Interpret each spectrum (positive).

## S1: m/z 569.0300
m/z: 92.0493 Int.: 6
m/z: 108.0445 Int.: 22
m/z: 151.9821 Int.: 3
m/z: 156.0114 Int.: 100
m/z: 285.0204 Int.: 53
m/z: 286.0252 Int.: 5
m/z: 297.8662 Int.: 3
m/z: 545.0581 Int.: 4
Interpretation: The ion is C20H19Cl2N8O4S2+. Class: Benzene and substituted derivatives. Estimated probability 1.00. tR 2.5 min.
Peak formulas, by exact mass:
108.0445 C6H6NO+
92.0493 C6H6N+

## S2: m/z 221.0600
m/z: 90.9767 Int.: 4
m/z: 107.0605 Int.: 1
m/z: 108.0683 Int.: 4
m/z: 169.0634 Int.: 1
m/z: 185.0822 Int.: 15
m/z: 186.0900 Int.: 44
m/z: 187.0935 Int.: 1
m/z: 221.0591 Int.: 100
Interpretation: C10H10ClN4+; most likely C10H9ClN4 as [M+H]+. No structure assigned. Estimated probability 0.98. tR 2.5 min.
Structure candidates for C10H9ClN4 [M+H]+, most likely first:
4-N-(6-chloropyridazin-3-yl)benzene-1,4-diamine, Nc1ccc(Nc2ccc(Cl)nn2)cc1 0.16
4-N-(5-chloropyrimidin-2-yl)benzene-1,4-diamine, Nc1ccc(Nc2ncc(Cl)cn2)cc1 0.04
Nc1ccc(Nc2nccc(Cl)n2)cc1 (in silico) 0.03
something else 0.77
Peak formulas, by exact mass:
221.0591 C10H10ClN4+ precursor
186.0900 C10H10N4+•
185.0822 C10H9N4+ (HCl lost)

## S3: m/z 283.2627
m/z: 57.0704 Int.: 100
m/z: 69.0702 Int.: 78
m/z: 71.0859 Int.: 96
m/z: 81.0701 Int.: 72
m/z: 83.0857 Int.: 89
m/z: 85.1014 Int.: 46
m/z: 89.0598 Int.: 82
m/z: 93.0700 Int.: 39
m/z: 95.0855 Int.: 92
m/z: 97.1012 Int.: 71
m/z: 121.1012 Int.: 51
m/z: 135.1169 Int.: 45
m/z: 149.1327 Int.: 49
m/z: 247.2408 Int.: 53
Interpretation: The ion is C18H35O2+. Class: Fatty Acyls. Estimated probability 1.00. tR 0.6 min.
Peak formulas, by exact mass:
149.1327 C11H17+
135.1169 C10H15+
121.1012 C9H13+
97.1012 C7H13+
95.0855 C7H11+
93.0700 C7H9+
85.1014 C6H13+
83.0857 C6H11+
81.0701 C6H9+
71.0859 C5H11+
69.0702 C5H9+
57.0704 C4H9+

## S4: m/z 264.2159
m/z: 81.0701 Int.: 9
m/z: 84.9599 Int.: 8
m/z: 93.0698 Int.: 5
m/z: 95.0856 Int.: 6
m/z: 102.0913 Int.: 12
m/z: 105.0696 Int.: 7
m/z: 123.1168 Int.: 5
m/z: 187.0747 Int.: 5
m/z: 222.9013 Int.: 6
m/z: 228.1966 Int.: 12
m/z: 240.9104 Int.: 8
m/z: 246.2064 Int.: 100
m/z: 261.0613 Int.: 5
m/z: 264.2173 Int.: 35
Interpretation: The ion is C13H30NO4+. Estimated probability 1.00. tR 1.8 min.
Peak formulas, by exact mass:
264.2173 C13H30NO4+ precursor
246.2064 C13H28NO3+ (H2O lost)
228.1966 C13H26NO2+ (2 H2O lost)
123.1168 C9H15+
105.0696 C8H9+
102.0913 C5H12NO+
95.0856 C7H11+
93.0698 C7H9+
81.0701 C6H9+

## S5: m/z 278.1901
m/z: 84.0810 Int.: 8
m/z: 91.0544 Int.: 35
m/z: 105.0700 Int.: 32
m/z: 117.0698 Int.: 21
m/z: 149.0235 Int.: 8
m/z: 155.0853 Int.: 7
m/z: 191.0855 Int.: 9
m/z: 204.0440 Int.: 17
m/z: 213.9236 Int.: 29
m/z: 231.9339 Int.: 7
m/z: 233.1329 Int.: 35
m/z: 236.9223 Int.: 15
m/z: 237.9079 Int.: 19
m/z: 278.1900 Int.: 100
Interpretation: The ion is C20H24N+. Class: Dibenzocycloheptenes. Estimated probability 1.00. tR 0.6 min.
Peak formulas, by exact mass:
278.1900 C20H24N+ precursor
233.1329 C18H17+ (C2H7N lost)
191.0855 C15H11+ (C5H13N lost)
155.0853 C12H11+
117.0698 C9H9+
105.0700 C8H9+
91.0544 C7H7+
84.0810 C5H10N+

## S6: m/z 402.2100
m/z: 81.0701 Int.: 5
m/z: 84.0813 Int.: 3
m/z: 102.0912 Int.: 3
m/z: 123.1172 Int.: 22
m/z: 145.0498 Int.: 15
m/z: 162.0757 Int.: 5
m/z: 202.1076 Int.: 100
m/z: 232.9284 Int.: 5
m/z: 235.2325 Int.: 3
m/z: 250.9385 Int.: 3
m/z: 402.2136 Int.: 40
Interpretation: C19H32NO8+; most likely C19H31NO8 as [M+H]+. No structure assigned. Class: Carboxylic acids and derivatives. Estimated probability 0.98. tR 1.8 min.
Structure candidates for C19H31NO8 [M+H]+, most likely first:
CC1(C)CC(OC(=O)CCC(=O)O)CC(C)(C)N1CCOC(=O)CCC(=O)O (in silico) 0.22
something else 0.78
Peak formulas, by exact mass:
402.2136 C19H32NO8+ precursor
202.1076 C9H16NO4+
162.0757 C6H12NO4+
145.0498 C6H9O4+
123.1172 C9H15+
81.0701 C6H9+

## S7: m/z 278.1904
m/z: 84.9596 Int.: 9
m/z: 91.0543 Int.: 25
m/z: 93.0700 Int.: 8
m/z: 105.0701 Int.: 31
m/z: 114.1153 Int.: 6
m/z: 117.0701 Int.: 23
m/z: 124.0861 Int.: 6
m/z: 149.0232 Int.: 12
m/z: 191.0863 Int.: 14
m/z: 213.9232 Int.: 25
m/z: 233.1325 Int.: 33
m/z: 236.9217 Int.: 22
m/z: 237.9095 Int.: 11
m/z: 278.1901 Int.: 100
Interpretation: The ion is C20H24N+. Class: Dibenzocycloheptenes. Estimated probability 1.00. tR 1.2 min.
Peak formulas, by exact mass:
278.1901 C20H24N+ precursor
233.1325 C18H17+ (C2H7N lost)
191.0863 C15H11+ (C5H13N lost)
117.0701 C9H9+
105.0701 C8H9+
93.0700 C7H9+
91.0543 C7H7+

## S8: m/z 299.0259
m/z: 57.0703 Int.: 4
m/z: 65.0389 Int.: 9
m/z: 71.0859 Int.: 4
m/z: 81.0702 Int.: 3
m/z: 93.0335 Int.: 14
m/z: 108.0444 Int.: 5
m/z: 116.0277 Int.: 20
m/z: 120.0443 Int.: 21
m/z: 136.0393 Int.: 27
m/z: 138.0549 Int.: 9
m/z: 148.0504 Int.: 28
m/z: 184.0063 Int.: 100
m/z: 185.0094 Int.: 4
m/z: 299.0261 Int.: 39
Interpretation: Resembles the [M+H]+ spectrum of sulfamethizole (Cc1nnc(NS(=O)(=O)c2ccc(N)cc2)s1, m/z 271.0318); the precursor differs by +CO. 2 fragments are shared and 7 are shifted. That gives C10H10N4O3S2 ([M+H]+). The formula is firmer than the structure. tR 2.4 min.
Peak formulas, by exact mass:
299.0261 C10H11N4O3S2+ precursor
184.0063 C7H6NO3S+
148.0504 C7H6N3O+
138.0549 C7H8NO2+
136.0393 C7H6NO2+
120.0443 C7H6NO+
116.0277 C3H6N3S+
108.0444 C6H6NO+
93.0335 C6H5O+
65.0389 C5H5+

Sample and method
Instrument: Q Exactive
Study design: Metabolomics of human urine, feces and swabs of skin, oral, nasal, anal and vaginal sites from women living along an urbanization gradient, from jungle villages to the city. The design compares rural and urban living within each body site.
Method: C18 positive ESI, Q Exactive
Run type: blank
Project: Amerindians UrbanizationGradient
